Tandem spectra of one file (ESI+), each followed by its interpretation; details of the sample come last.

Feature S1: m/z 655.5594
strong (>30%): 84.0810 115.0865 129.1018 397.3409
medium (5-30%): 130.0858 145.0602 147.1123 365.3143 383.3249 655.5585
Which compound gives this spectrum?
Likely formula C38H74N2O6 ([M+H]+, ion C38H75N2O6+). Class: Carboxylic acids and derivatives. RT = 25.7 min.
Structure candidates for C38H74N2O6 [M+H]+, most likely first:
- CC(C)CCCCCCCCCCCC(CC(=O)NC(CCCCN)C(=O)O)OC(=O)CC(O)CCCCCCCCCC(C)C (in silico) 12%
- CC(C)CCCCCCCCCCCC(O)CC(=O)NC(CCCCN)C(=O)OC(CCCCCCCCCC(C)C)CC(=O)O (in silico) 4%
- something else 84%
Peaks:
- 84.0810 C5H10N+
- 115.0865 C5H11N2O+
- 129.1018 C6H13N2O+
- 130.0858 C6H12NO2+
- 145.0602 C5H9N2O3+
- 147.1123 C6H15N2O2+
- 365.3143 C22H41N2O2+
- 383.3249 C22H43N2O3+
- 397.3409 C23H45N2O3+
- 655.5585 C38H75N2O6+ precursor

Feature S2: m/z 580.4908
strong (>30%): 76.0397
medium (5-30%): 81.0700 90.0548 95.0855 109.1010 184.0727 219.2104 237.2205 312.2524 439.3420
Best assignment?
Composition C35H66NO5+; not identified further. Class: Carboxylic acids and derivatives. RT = 25.7 min.
Peaks:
- 76.0397 C2H6NO2+
- 81.0700 C6H9+
- 90.0548 C3H8NO2+
- 95.0855 C7H11+
- 109.1010 C8H13+
- 184.0727 C9H12O4+•
- 219.2104 C16H27+
- 237.2205 C16H29O+
- 312.2524 C18H34NO3+
- 439.3420 C26H47O5+

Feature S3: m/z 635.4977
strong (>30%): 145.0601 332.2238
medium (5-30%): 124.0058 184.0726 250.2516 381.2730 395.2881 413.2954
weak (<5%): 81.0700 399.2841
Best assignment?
No confident match or formula. RT = 25.7 min

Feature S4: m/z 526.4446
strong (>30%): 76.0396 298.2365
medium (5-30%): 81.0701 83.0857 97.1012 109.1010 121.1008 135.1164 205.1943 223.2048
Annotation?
Composition C31H60NO5+; not identified further. Class: Carboxylic acids and derivatives. RT = 25.7 min.
Peaks:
- 76.0396 C2H6NO2+
- 81.0701 C6H9+
- 83.0857 C6H11+
- 97.1012 C7H13+
- 109.1010 C8H13+
- 121.1008 C9H13+
- 135.1164 C10H15+
- 205.1943 C15H25+
- 223.2048 C15H27O+
- 298.2365 C17H32NO3+

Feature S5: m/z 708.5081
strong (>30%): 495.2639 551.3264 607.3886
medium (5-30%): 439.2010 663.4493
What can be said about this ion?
Unassigned. RT = 25.7 min

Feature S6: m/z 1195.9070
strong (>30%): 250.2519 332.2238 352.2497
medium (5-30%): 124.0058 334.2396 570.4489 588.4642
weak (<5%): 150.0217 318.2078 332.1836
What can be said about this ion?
No annotation. RT = 25.7 min

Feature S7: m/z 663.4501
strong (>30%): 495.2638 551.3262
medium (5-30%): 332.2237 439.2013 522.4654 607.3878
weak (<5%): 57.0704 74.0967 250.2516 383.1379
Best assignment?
Neutral formula C42H63O4P ([M+H]+); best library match Tris(2,4-di-tert-butylphenyl)phosphate, SMILES CC(C)(C)c1ccc(OP(=O)(Oc2ccc(C(C)(C)C)cc2C(C)(C)C)Oc2ccc(C(C)(C)C)cc2C(C)(C)C)c(C(C)(C)C)c1. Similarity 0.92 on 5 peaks. RT = 25.7 min.
Peaks:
- 439.2013 C26H32O4P+
- 495.2638 C30H40O4P+
- 551.3262 C34H48O4P+
- 607.3878 C38H56O4P+

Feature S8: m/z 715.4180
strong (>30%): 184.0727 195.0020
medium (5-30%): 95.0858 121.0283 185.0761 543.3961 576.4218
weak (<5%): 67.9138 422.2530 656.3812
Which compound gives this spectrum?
Unassigned. RT = 25.8 min

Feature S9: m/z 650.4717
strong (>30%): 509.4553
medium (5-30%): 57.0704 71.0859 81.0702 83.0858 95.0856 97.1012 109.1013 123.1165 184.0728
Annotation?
Composition C34H69NO8P+; not identified further. RT = 25.8 min.
Peaks:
- 57.0704 C4H9+
- 71.0859 C5H11+
- 81.0702 C6H9+
- 83.0858 C6H11+
- 95.0856 C7H11+
- 97.1012 C7H13+
- 109.1013 C8H13+
- 123.1165 C9H15+
- 184.0728 C5H15NO4P+
- 509.4553 C32H61O4+

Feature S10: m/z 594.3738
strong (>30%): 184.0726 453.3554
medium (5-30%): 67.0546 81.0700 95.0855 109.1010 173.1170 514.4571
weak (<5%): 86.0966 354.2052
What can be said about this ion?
Composition C29H57NO9P+; not identified further. Class: Glycerophospholipids. RT = 25.8 min.
Peaks:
- 67.0546 C5H7+
- 81.0700 C6H9+
- 86.0966 C5H12N+
- 95.0855 C7H11+
- 109.1010 C8H13+
- 173.1170 C9H17O3+
- 184.0726 C5H15NO4P+
- 453.3554 C27H49O5+

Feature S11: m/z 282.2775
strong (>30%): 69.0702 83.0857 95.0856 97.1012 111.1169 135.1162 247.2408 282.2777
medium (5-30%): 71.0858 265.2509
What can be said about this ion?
Composition C18H36NO+; not identified further. Class: Fatty Acyls. RT = 25.8 min.
Peaks:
- 69.0702 C5H9+
- 71.0858 C5H11+
- 83.0857 C6H11+
- 95.0856 C7H11+
- 97.1012 C7H13+
- 111.1169 C8H15+
- 135.1162 C10H15+
- 247.2408 C18H31+
- 282.2777 C18H36NO+ precursor

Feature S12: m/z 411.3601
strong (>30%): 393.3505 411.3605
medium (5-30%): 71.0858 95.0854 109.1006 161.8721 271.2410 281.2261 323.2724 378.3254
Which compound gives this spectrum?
Composition C29H47O+; not identified further. RT = 25.8 min.
Peaks:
- 71.0858 C5H11+
- 95.0854 C7H11+
- 109.1006 C8H13+
- 271.2410 C20H31+
- 281.2261 C21H29+
- 323.2724 C24H35+
- 393.3505 C29H45+
- 411.3605 C29H47O+ precursor

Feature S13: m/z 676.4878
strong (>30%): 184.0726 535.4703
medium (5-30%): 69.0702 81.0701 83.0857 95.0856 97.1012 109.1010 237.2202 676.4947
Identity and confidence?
Composition C36H71NO8P+; not identified further. Class: Glycerophospholipids. RT = 25.8 min.
Peaks:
- 69.0702 C5H9+
- 81.0701 C6H9+
- 83.0857 C6H11+
- 95.0856 C7H11+
- 97.1012 C7H13+
- 109.1010 C8H13+
- 184.0726 C5H15NO4P+
- 237.2202 C16H29O+
- 535.4703 C34H63O4+
- 676.4947 C36H71NO8P+ precursor

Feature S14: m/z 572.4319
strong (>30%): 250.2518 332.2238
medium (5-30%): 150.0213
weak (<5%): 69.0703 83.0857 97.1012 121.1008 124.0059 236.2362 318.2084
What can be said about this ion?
Composition C32H62NO5S+; not identified further. Class: Fatty Acyls. RT = 25.8 min.
Structure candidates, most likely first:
- CCCCCC=CCCCCCCCC(=O)NC(CS(=O)(=O)O)C(O)C=CCCCCCCCCCCCC as [M+H]+ 28%
- CC(C)CCCCCCCCCC=CC(O)C(CS(=O)(=O)O)NC(=O)C(O)CCCCCCCCCCC(C)C as [M+H-H2O]+ 9%
- something else 63%
Peaks:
- 150.0213 C4H8NO3S+
- 250.2518 C17H32N+
- 318.2084 C16H32NO3S+
- 332.2238 C17H34NO3S+

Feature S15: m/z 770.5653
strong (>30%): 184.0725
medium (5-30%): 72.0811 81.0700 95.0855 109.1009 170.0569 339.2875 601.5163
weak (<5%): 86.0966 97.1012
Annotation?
Composition C43H81NO8P+; not identified further. Class: Glycerophospholipids. RT = 25.8 min.
Peaks:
- 72.0811 C4H10N+
- 81.0700 C6H9+
- 86.0966 C5H12N+
- 95.0855 C7H11+
- 97.1012 C7H13+
- 109.1009 C8H13+
- 170.0569 C4H13NO4P+
- 184.0725 C5H15NO4P+
- 339.2875 C21H39O3+
- 601.5163 C39H69O4+

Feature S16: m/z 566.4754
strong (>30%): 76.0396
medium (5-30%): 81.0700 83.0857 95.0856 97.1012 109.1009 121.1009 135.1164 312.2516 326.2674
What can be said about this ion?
Composition C34H64NO5+; not identified further. Class: Carboxylic acids and derivatives. RT = 25.9 min.
Peaks:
- 76.0396 C2H6NO2+
- 81.0700 C6H9+
- 83.0857 C6H11+
- 95.0856 C7H11+
- 97.1012 C7H13+
- 109.1009 C8H13+
- 121.1009 C9H13+
- 135.1164 C10H15+
- 312.2516 C18H34NO3+
- 326.2674 C19H36NO3+

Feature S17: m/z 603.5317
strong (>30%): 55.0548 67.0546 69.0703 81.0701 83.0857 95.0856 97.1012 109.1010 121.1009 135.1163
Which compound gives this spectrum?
Likely formula C39H72O5 ([M+H-H2O]+, ion C39H71O4+). Class: Glycerolipids. RT = 25.9 min.
Peaks:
- 55.0548 C4H7+
- 67.0546 C5H7+
- 69.0703 C5H9+
- 81.0701 C6H9+
- 83.0857 C6H11+
- 95.0856 C7H11+
- 97.1012 C7H13+
- 109.1010 C8H13+
- 121.1009 C9H13+
- 135.1163 C10H15+

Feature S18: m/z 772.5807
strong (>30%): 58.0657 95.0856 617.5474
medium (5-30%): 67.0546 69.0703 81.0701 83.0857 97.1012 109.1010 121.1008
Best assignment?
Lipid PE 38:2 (C43H82NO8P, [M+H]+); chains and positions are not fixed. RT = 25.9 min.
Peaks:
- 58.0657 C3H8N+
- 67.0546 C5H7+
- 69.0703 C5H9+
- 81.0701 C6H9+
- 83.0857 C6H11+
- 95.0856 C7H11+
- 97.1012 C7H13+
- 109.1010 C8H13+
- 121.1008 C9H13+
- 617.5474 C40H73O4+

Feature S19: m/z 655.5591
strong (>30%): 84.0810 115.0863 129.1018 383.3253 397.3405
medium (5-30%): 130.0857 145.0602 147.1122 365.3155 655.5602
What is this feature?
Likely formula C38H74N2O6 ([M+H]+, ion C38H75N2O6+). Class: Carboxylic acids and derivatives. RT = 25.9 min.
Structure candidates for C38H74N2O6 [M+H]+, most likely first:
- CC(C)CCCCCCCCCCCC(CC(=O)NC(CCCCN)C(=O)O)OC(=O)CC(O)CCCCCCCCCC(C)C (in silico) 12%
- CC(C)CCCCCCCCCCCC(O)CC(=O)NC(CCCCN)C(=O)OC(CCCCCCCCCC(C)C)CC(=O)O (in silico) 4%
- something else 84%
Peaks:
- 84.0810 C5H10N+
- 115.0863 C5H11N2O+
- 129.1018 C6H13N2O+
- 130.0857 C6H12NO2+
- 145.0602 C5H9N2O3+
- 147.1122 C6H15N2O2+
- 365.3155 C22H41N2O2+
- 383.3253 C22H43N2O3+
- 397.3405 C23H45N2O3+
- 655.5602 C38H75N2O6+ precursor

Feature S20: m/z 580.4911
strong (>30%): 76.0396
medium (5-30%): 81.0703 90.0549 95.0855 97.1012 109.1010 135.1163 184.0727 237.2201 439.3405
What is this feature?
Composition C35H66NO5+; not identified further. Class: Carboxylic acids and derivatives. RT = 25.9 min.
Peaks:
- 76.0396 C2H6NO2+
- 81.0703 C6H9+
- 90.0549 C3H8NO2+
- 95.0855 C7H11+
- 97.1012 C7H13+
- 109.1010 C8H13+
- 135.1163 C10H15+
- 184.0727 C9H12O4+•
- 237.2201 C16H29O+
- 439.3405 C26H47O5+

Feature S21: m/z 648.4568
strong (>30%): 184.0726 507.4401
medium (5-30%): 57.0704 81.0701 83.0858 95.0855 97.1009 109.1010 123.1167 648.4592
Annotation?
Composition C34H67NO8P+; not identified further. RT = 25.9 min.
Peaks:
- 57.0704 C4H9+
- 81.0701 C6H9+
- 83.0858 C6H11+
- 95.0855 C7H11+
- 97.1009 C7H13+
- 109.1010 C8H13+
- 123.1167 C9H15+
- 184.0726 C5H15NO4P+
- 507.4401 C32H59O4+
- 648.4592 C34H67NO8P+ precursor

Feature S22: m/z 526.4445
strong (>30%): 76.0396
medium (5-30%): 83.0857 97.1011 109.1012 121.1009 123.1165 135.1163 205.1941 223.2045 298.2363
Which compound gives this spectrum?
Composition C31H60NO5+; not identified further. RT = 25.9 min.
Peaks:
- 76.0396 C2H6NO2+
- 83.0857 C6H11+
- 97.1011 C7H13+
- 109.1012 C8H13+
- 121.1009 C9H13+
- 123.1165 C9H15+
- 135.1163 C10H15+
- 205.1941 C15H25+
- 223.2045 C15H27O+
- 298.2363 C17H32NO3+

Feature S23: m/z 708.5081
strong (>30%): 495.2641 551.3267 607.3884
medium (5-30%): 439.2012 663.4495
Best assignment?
Unknown. RT = 25.9 min

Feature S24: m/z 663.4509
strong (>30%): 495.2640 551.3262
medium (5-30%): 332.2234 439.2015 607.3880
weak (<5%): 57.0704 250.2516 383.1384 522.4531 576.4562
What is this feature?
Putatively Tris(2,4-di-tert-butylphenyl)phosphate (C42H63O4P, [M+H]+): CC(C)(C)c1ccc(OP(=O)(Oc2ccc(C(C)(C)C)cc2C(C)(C)C)Oc2ccc(C(C)(C)C)cc2C(C)(C)C)c(C(C)(C)C)c1. Class: Organic phosphoric acids and derivatives. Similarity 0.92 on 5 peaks. RT = 25.9 min.
Peaks:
- 439.2015 C26H32O4P+
- 495.2640 C30H40O4P+
- 551.3262 C34H48O4P+
- 607.3880 C38H56O4P+

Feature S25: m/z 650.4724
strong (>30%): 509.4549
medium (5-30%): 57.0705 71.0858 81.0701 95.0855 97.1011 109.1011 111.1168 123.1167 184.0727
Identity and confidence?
Composition C34H69NO8P+; not identified further. Class: Glycerophospholipids. RT = 25.9 min.
Peaks:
- 57.0705 C4H9+
- 71.0858 C5H11+
- 81.0701 C6H9+
- 95.0855 C7H11+
- 97.1011 C7H13+
- 109.1011 C8H13+
- 111.1168 C8H15+
- 123.1167 C9H15+
- 184.0727 C5H15NO4P+
- 509.4549 C32H61O4+

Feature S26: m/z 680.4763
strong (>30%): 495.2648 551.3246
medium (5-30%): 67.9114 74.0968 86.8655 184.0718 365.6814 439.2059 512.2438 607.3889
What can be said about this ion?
Composition C42H67NO4P+; not identified further. Another ion of the same compound would help confirm this. RT = 25.9 min.
Peaks:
- 495.2648 C30H40O4P+
- 607.3889 C38H56O4P+

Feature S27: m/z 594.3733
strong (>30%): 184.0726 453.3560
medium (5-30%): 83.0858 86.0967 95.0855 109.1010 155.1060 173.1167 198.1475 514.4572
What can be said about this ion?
Composition C29H57NO9P+; not identified further. Class: Glycerophospholipids. RT = 25.9 min.
Peaks:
- 83.0858 C6H11+
- 86.0967 C5H12N+
- 95.0855 C7H11+
- 109.1010 C8H13+
- 155.1060 C9H15O2+
- 173.1167 C9H17O3+
- 184.0726 C5H15NO4P+
- 453.3560 C27H49O5+

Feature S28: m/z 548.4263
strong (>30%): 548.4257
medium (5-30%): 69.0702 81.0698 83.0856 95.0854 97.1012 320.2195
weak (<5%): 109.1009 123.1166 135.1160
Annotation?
Likely formula C31H59NO5 ([M+Na]+, ion C31H59NNaO5+). Class: Carboxylic acids and derivatives. Another ion of the same compound would help confirm this. RT = 26.0 min.
Peaks:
- 69.0702 C5H9+
- 81.0698 C6H9+
- 83.0856 C6H11+
- 95.0854 C7H11+
- 97.1012 C7H13+
- 109.1009 C8H13+
- 123.1166 C9H15+
- 135.1160 C10H15+
- 320.2195 C17H31NNaO3+
- 548.4257 C31H59NNaO5+ precursor

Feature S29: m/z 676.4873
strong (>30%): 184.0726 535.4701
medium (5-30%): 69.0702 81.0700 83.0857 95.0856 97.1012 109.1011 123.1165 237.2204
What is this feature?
Composition C36H71NO8P+; not identified further. Class: Glycerophospholipids. RT = 26.0 min.
Peaks:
- 69.0702 C5H9+
- 81.0700 C6H9+
- 83.0857 C6H11+
- 95.0856 C7H11+
- 97.1012 C7H13+
- 109.1011 C8H13+
- 123.1165 C9H15+
- 184.0726 C5H15NO4P+
- 237.2204 C16H29O+
- 535.4701 C34H63O4+

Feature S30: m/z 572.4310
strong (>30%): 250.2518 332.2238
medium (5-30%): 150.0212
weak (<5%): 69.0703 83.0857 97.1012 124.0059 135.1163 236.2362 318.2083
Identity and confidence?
Composition C32H62NO5S+; not identified further. Class: Fatty Acyls. RT = 26.0 min.
Structure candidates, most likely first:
- CCCCCC=CCCCCCCCC(=O)NC(CS(=O)(=O)O)C(O)C=CCCCCCCCCCCCC as [M+H]+ 28%
- CC(C)CCCCCCCCCC=CC(O)C(CS(=O)(=O)O)NC(=O)C(O)CCCCCCCCCCC(C)C as [M+H-H2O]+ 9%
- something else 63%
Peaks:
- 150.0212 C4H8NO3S+
- 250.2518 C17H32N+
- 318.2083 C16H32NO3S+
- 332.2238 C17H34NO3S+

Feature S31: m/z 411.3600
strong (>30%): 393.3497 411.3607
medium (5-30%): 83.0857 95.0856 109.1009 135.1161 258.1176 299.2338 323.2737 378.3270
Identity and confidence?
Composition C29H47O+; not identified further. RT = 26.0 min.
Peaks:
- 83.0857 C6H11+
- 95.0856 C7H11+
- 109.1009 C8H13+
- 135.1161 C10H15+
- 323.2737 C24H35+
- 378.3270 C28H42+•
- 393.3497 C29H45+
- 411.3607 C29H47O+ precursor

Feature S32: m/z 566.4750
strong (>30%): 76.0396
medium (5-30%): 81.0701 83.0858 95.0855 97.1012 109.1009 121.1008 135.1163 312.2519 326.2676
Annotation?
Composition C34H64NO5+; not identified further. Class: Carboxylic acids and derivatives. RT = 26.0 min.
Peaks:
- 76.0396 C2H6NO2+
- 81.0701 C6H9+
- 83.0858 C6H11+
- 95.0855 C7H11+
- 97.1012 C7H13+
- 109.1009 C8H13+
- 121.1008 C9H13+
- 135.1163 C10H15+
- 312.2519 C18H34NO3+
- 326.2676 C19H36NO3+

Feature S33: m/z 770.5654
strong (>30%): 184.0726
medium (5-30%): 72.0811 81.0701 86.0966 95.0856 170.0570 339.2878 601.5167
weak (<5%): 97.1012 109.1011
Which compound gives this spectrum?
Composition C43H81NO8P+; not identified further. Class: Glycerophospholipids. RT = 26.0 min.
Peaks:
- 72.0811 C4H10N+
- 81.0701 C6H9+
- 86.0966 C5H12N+
- 95.0856 C7H11+
- 97.1012 C7H13+
- 109.1011 C8H13+
- 170.0570 C4H13NO4P+
- 184.0726 C5H15NO4P+
- 339.2878 C21H39O3+
- 601.5167 C39H69O4+

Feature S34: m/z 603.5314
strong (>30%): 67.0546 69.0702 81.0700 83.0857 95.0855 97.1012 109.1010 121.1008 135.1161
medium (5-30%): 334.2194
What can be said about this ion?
Likely formula C39H72O5 ([M+H-H2O]+, ion C39H71O4+). Class: Glycerolipids. RT = 26.1 min.
Peaks:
- 67.0546 C5H7+
- 69.0702 C5H9+
- 81.0700 C6H9+
- 83.0857 C6H11+
- 95.0855 C7H11+
- 97.1012 C7H13+
- 109.1010 C8H13+
- 121.1008 C9H13+
- 135.1161 C10H15+

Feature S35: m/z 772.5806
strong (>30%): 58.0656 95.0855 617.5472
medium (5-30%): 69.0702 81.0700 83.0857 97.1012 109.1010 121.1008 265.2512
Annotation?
Lipid PE 38:2 (C43H82NO8P, [M+H]+); chains and positions are not fixed. RT = 26.1 min.
Peaks:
- 58.0656 C3H8N+
- 69.0702 C5H9+
- 81.0700 C6H9+
- 83.0857 C6H11+
- 95.0855 C7H11+
- 97.1012 C7H13+
- 109.1010 C8H13+
- 121.1008 C9H13+
- 265.2512 C18H33O+
- 617.5472 C40H73O4+

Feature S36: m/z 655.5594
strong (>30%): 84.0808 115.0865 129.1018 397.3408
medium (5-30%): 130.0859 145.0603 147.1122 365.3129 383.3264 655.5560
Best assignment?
Likely formula C38H74N2O6 ([M+H]+, ion C38H75N2O6+). Class: Carboxylic acids and derivatives. RT = 26.1 min.
Structure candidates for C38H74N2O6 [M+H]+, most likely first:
- CC(C)CCCCCCCCCCCC(CC(=O)NC(CCCCN)C(=O)O)OC(=O)CC(O)CCCCCCCCCC(C)C (in silico) 12%
- CC(C)CCCCCCCCCCCC(O)CC(=O)NC(CCCCN)C(=O)OC(CCCCCCCCCC(C)C)CC(=O)O (in silico) 4%
- something else 84%
Peaks:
- 84.0808 C5H10N+
- 115.0865 C5H11N2O+
- 129.1018 C6H13N2O+
- 130.0859 C6H12NO2+
- 145.0603 C5H9N2O3+
- 147.1122 C6H15N2O2+
- 383.3264 C22H43N2O3+
- 397.3408 C23H45N2O3+
- 655.5560 C38H75N2O6+ precursor

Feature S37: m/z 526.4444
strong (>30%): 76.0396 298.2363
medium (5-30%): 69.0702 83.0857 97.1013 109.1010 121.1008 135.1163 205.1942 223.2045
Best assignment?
Composition C31H60NO5+; not identified further. Class: Carboxylic acids and derivatives. RT = 26.1 min.
Peaks:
- 69.0702 C5H9+
- 76.0396 C2H6NO2+
- 83.0857 C6H11+
- 97.1013 C7H13+
- 109.1010 C8H13+
- 121.1008 C9H13+
- 135.1163 C10H15+
- 205.1942 C15H25+
- 223.2045 C15H27O+
- 298.2363 C17H32NO3+

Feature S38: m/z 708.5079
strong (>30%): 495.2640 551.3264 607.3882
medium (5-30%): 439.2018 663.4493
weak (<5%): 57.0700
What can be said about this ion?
Unassigned. RT = 26.1 min

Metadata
Source: Aquimarina amphilecti
Acquired on: Q Exactive Plus
Preparation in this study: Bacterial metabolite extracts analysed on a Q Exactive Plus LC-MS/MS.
Setting: Wadden Sea isolate
Material: bacterial metabolite extract
Dataset: microbeMASST submission MPI Bremen
Keywords: Bacteria, Metabolite extract
MassIVE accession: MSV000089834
